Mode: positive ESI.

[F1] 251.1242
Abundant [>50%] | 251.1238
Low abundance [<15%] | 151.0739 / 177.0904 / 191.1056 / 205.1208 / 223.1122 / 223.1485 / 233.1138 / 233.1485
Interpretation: C12H20NaO4+; most likely C12H20O4 as [M+Na]+. No structure assigned. Confidence 0.94. tR 5.7 min.
Assigned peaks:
151.0739 = C9H11O2+ loss of C3H9NaO2
177.0904 = C11H13O2+ loss of CH7NaO2
191.1056 = C12H15O2+ loss of H5NaO2
233.1138 = C12H18NaO3+ loss of H2O
251.1238 = C12H20NaO4+ (precursor)

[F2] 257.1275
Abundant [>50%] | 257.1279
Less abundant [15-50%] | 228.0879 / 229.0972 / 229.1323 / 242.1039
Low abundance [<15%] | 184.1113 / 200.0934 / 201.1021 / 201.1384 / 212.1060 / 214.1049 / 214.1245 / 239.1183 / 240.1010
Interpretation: The ion is C15H17N2O2+. Confidence 1.00. tR 6.4 min.
Assigned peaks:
184.1113 = C13H14N+ loss of C2H3NO2
212.1060 = C14H14NO+ loss of CH3NO
228.0879 = C13H12N2O2+•
229.1323 = C14H17N2O+ loss of CO
240.1010 = C15H14NO2+ loss of NH3
242.1039 = C14H14N2O2+•
257.1279 = C15H17N2O2+ (precursor)

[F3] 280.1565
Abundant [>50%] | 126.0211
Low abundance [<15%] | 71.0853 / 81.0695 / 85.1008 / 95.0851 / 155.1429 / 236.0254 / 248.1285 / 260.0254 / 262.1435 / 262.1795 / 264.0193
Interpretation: C12H26NO4S+; most likely C12H25NO4S as [M+H]+. No structure assigned. Likely class: Fatty Acyls. Confidence 0.95. tR 6.6 min.
Assigned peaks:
71.0853 = C5H11+
81.0695 = C6H9+ loss of C6H17NO4S
85.1008 = C6H13+ loss of C6H13NO4S
95.0851 = C7H11+ loss of C5H15NO4S
126.0211 = C2H8NO3S+ loss of C10H18O
155.1429 = C10H19O+ loss of C2H7NO3S

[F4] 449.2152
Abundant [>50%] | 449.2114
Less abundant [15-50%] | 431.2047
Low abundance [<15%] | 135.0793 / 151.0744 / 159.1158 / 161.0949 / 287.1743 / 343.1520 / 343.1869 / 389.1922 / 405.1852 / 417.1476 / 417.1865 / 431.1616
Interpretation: The ion is C24H33O8+. Confidence 0.99. tR 6.7 min.
Assigned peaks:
135.0793 = C9H11O+
151.0744 = C9H11O2+
159.1158 = C12H15+
161.0949 = C11H13O+
343.1520 = C20H23O5+ loss of C4H10O3
389.1922 = C22H29O6+ loss of C2H4O2
431.2047 = C24H31O7+ loss of H2O
449.2114 = C24H33O8+ (precursor)

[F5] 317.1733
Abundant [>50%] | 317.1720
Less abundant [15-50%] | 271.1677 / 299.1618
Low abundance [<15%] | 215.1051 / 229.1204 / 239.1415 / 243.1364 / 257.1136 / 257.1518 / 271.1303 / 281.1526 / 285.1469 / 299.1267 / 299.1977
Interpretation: The ion is C19H25O4+. Confidence 0.99. tR 6.8 min.
Assigned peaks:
215.1051 = C14H15O2+ loss of C5H10O2
229.1204 = C15H17O2+ loss of C4H8O2
239.1415 = C17H19O+ loss of C2H6O3
243.1364 = C16H19O2+ loss of C3H6O2
257.1518 = C17H21O2+ loss of C2H4O2
271.1303 = C17H19O3+ loss of C2H6O
271.1677 = C18H23O2+ loss of CH2O2
281.1526 = C19H21O2+ loss of 2 H2O
285.1469 = C18H21O3+ loss of CH4O
299.1618 = C19H23O3+ loss of H2O
317.1720 = C19H25O4+ (precursor)

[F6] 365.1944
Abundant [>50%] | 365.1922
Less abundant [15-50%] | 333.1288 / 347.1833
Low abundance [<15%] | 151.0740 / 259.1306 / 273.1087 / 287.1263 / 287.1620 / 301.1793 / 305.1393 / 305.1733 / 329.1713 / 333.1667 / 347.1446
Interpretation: The ion is C20H29O6+. Confidence 0.99. tR 7.0 min.
Assigned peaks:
151.0740 = C9H11O2+
259.1306 = C16H19O3+ loss of C4H10O3
287.1263 = C17H19O4+ loss of C3H10O2
287.1620 = C18H23O3+ loss of C2H6O3
305.1733 = C18H25O4+ loss of C2H4O2
333.1667 = C19H25O5+ loss of CH4O
347.1833 = C20H27O5+ loss of H2O
365.1922 = C20H29O6+ (precursor)

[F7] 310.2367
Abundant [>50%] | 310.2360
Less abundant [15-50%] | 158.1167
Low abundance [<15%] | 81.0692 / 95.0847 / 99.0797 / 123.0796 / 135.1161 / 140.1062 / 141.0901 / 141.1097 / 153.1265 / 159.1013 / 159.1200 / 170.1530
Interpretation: The ion is C18H32NO3+. Confidence 0.99. tR 7.9 min.
Assigned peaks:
99.0797 = C6H11O+
123.0796 = C8H11O+ loss of C10H21NO2
135.1161 = C10H15+ loss of C8H17NO3
140.1062 = C8H14NO+ loss of C10H18O2
141.0901 = C8H13O2+ loss of C10H19NO
158.1167 = C8H16NO2+ loss of C10H16O
310.2360 = C18H32NO3+ (precursor)

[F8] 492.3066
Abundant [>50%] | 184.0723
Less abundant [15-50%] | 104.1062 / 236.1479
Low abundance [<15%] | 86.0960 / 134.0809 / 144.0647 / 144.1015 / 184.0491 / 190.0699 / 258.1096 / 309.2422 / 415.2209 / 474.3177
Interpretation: Lipid: LPC 16:2 (C24H46NO7P, [M+H]+). tR 8.5 min.
Assigned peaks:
104.1062 = C5H14NO+
144.0647 = C6H10NO3+
184.0723 = C5H15NO4P+

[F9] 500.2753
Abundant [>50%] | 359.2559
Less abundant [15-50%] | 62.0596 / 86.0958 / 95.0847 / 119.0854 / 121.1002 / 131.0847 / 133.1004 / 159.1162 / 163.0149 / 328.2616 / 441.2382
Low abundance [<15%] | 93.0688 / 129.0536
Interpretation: The ion is C25H43NO7P+. Likely class: Glycerophospholipids. Confidence 0.99. tR 8.7 min.
Assigned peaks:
62.0596 = C2H8NO+
86.0958 = C5H12N+
93.0688 = C7H9+
95.0847 = C7H11+
119.0854 = C9H11+
121.1002 = C9H13+
129.0536 = C6H9O3+
131.0847 = C10H11+
133.1004 = C10H13+
159.1162 = C12H15+
163.0149 = C5H8O4P+
328.2616 = C22H34NO+ loss of C3H9O6P
359.2559 = C23H35O3+ loss of C2H8NO4P
441.2382 = C23H38O6P+ loss of C2H5NO

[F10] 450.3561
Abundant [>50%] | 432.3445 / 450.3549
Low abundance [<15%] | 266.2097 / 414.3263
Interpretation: The ion is C27H48NO4+. Confidence 1.00. tR 8.9 min.
Assigned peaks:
266.2097 = C16H28NO2+ loss of C11H20O2
432.3445 = C27H46NO3+ loss of H2O
450.3549 = C27H48NO4+ (precursor)

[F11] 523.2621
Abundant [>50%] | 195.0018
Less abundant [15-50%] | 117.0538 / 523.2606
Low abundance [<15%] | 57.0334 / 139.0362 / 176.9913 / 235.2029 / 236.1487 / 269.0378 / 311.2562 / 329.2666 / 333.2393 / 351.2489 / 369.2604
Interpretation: C22H45NaO10P+; most likely C22H45O10P as [M+Na]+. No structure assigned. Likely class: Glycerophospholipids. Confidence 0.97. tR 9.1 min.
Assigned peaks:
117.0538 = C5H9O3+
139.0362 = C5H8NaO3+
176.9913 = C3H7NaO5P+
195.0018 = C3H9NaO6P+
311.2562 = C19H35O3+
329.2666 = C19H37O4+ loss of C3H8NaO6P
333.2393 = C21H33O3+ loss of CH12NaO7P
351.2489 = C19H36NaO4+ loss of C3H9O6P
369.2604 = C21H37O5+ loss of CH8NaO5P
523.2606 = C22H45NaO10P+ (precursor)

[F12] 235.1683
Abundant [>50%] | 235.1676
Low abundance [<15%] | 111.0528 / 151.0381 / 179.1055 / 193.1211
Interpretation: The ion is C15H23O2+. Confidence 0.96. tR 9.6 min.
Assigned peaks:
179.1055 = C11H15O2+ loss of C4H8
193.1211 = C12H17O2+ loss of C3H6
235.1676 = C15H23O2+ (precursor)

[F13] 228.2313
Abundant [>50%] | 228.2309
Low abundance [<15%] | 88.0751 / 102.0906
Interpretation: Tetradecanamide, CCCCCCCCCCCCCC(N)=O or a close isomer (C14H29NO, [M+H]+). Likely class: Fatty Acyls. Confidence 0.91. tR 9.9 min.
Assigned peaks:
88.0751 = C4H10NO+ loss of C10H20
102.0906 = C5H12NO+ loss of C9H18
228.2309 = C14H30NO+ (precursor)
Possible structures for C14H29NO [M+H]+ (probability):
Tetradecanamide, CCCCCCCCCCCCCC(N)=O, p=0.91
none of these, p=0.09

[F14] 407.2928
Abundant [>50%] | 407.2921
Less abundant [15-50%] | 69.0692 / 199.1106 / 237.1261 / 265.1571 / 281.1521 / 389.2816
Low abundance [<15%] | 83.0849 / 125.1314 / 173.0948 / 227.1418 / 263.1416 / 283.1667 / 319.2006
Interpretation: The ion is C28H39O2+. Confidence 0.97. tR 10.6 min.
Assigned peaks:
69.0692 = C5H9+
83.0849 = C6H11+
125.1314 = C9H17+
173.0948 = C12H13O+
199.1106 = C14H15O+
227.1418 = C16H19O+ loss of C12H20O
237.1261 = C17H17O+ loss of C11H22O
263.1416 = C19H19O+ loss of C9H20O
265.1571 = C19H21O+ loss of C9H18O
281.1521 = C19H21O2+ loss of C9H18
283.1667 = C19H23O2+ loss of C9H16
389.2816 = C28H37O+ loss of H2O
407.2921 = C28H39O2+ (precursor)

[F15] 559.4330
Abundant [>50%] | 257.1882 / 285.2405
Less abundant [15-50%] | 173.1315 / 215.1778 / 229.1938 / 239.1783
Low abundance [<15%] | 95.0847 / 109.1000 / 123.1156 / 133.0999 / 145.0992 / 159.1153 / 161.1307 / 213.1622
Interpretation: The ion is C35H59O5+. Confidence 1.00. tR 11.0 min.
Assigned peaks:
95.0847 = C7H11+
109.1000 = C8H13+
123.1156 = C9H15+
133.0999 = C10H13+
159.1153 = C12H15+
161.1307 = C12H17+
173.1315 = C13H17+
213.1622 = C16H21+
215.1778 = C16H23+
229.1938 = C17H25+
239.1783 = C18H23+
257.1882 = C18H25O+
285.2405 = C17H33O3+

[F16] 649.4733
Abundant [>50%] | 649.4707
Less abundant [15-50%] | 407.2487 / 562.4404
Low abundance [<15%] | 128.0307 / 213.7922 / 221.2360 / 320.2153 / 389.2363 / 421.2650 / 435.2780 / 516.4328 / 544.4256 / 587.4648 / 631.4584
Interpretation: C35H66N2NaO7+; most likely C35H66N2O7 as [M+Na]+. No structure assigned. Likely class: Carboxylic acids and derivatives. Confidence 0.97. tR 12.0 min.
Assigned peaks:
128.0307 = C3H7NNaO3+
407.2487 = C20H36N2NaO5+
421.2650 = C21H38N2NaO5+
562.4404 = C32H61NNaO5+ loss of C3H5NO2
649.4707 = C35H66N2NaO7+ (precursor)
Possible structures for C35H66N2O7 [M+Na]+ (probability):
NAGlySer 14:0/16:0, CCCCCCCCCCCCCC(=O)OC(CCCCCCCC)CCCCCCC(=O)NCC(=O)NC(CO)C(=O)O, p=0.06
CC(C)CCCCCCCCCCCC(=O)OC(CCCCCCCCCC(C)C)CC(=O)NCC(=O)NC(CO)C(=O)O (in silico), p=0.06
CCCCCCCCCCCCCCC(=O)OC(CCCCCCC)CCCCCCC(=O)NCC(=O)NC(CO)C(=O)O, p=0.05
CC(C)CCCCCCCCCCC(=O)OC(CCCCCCCCCCC(C)C)CC(=O)NCC(=O)NC(CO)C(=O)O (in silico), p=0.04
none of these, p=0.79

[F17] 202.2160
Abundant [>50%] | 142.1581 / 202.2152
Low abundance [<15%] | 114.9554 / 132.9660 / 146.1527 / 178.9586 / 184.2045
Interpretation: C12H28NO+; most likely C12H27NO as [M+H]+. No structure assigned. Confidence 0.93. tR 13.9 min.
Assigned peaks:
142.1581 = C9H20N+ loss of C3H8O
146.1527 = C8H20NO+ loss of C4H8
184.2045 = C12H26N+ loss of H2O
202.2152 = C12H28NO+ (precursor)
Possible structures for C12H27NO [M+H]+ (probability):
4-(dibutylamino)butan-2-ol, CCCCN(CCCC)CCC(C)O (in silico), p=0.16
none of these, p=0.84

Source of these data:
Source given for the study: environmental samples
MS platform: LTQ Orbitrap Elite
Study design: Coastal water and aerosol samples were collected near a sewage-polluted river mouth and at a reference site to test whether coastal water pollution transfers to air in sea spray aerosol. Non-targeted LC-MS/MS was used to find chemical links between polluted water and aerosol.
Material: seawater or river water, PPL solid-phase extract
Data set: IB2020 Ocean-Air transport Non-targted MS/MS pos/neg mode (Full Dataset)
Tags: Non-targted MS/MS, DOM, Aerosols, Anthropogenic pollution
